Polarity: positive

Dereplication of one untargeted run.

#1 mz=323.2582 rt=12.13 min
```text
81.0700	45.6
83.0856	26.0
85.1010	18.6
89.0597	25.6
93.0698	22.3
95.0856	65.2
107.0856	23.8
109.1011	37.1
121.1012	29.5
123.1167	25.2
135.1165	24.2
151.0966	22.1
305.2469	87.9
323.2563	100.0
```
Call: The ion is C20H35O3+.
Assigned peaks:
- 81.0700 C6H9+
- 83.0856 C6H11+
- 85.1010 C6H13+
- 93.0698 C7H9+
- 95.0856 C7H11+
- 107.0856 C8H11+
- 109.1011 C8H13+
- 121.1012 C9H13+
- 123.1167 C9H15+
- 135.1165 C10H15+
- 305.2469 C20H33O2+ (loss of H2O)
- 323.2563 precursor
Chance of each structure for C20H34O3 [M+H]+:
- 7-(5-heptyl-3,4-dimethylfuran-2-yl)heptanoic acid, CCCCCCCc1oc(CCCCCCC(=O)O)c(C)c1C 0.21
- 7-(5-nonylfuran-2-yl)heptanoic acid, CCCCCCCCCc1ccc(CCCCCCC(=O)O)o1 0.05
- 9-(5-hexyl-3-methylfuran-2-yl)nonanoic acid, CCCCCCc1cc(C)c(CCCCCCCCC(=O)O)o1 0.03
- something else 0.71

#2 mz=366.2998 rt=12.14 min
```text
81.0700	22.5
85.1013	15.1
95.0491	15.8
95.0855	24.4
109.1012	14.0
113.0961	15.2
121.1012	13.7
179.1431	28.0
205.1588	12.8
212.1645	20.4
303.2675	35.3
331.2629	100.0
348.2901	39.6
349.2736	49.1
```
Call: The ion is C22H40NO3+.
Assigned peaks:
- 81.0700 C6H9+
- 85.1013 C6H13+
- 95.0491 C6H7O+
- 95.0855 C7H11+
- 109.1012 C8H13+
- 113.0961 C7H13O+
- 121.1012 C9H13+
- 179.1431 C12H19O+
- 205.1588 C14H21O+
- 212.1645 C12H22NO2+
- 303.2675 C21H35O+ (loss of CH5NO2)
- 331.2629 C22H35O2+ (loss of H2O + NH3)
- 348.2901 C22H38NO2+ (loss of H2O)
- 349.2736 C22H37O3+ (loss of NH3)

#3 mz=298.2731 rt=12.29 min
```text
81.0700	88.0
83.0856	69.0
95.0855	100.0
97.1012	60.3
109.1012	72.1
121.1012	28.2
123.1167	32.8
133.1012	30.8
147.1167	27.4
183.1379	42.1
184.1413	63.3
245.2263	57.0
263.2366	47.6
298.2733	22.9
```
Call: The ion is C18H36NO2+.
Assigned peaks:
- 81.0700 C6H9+
- 83.0856 C6H11+
- 95.0855 C7H11+
- 97.1012 C7H13+
- 109.1012 C8H13+
- 121.1012 C9H13+
- 123.1167 C9H15+
- 133.1012 C10H13+
- 147.1167 C11H15+
- 183.1379 C11H19O2+
- 245.2263 C18H29+ (loss of 2 H2O + NH3)
- 263.2366 C18H31O+ (loss of H2O + NH3)
- 298.2733 precursor
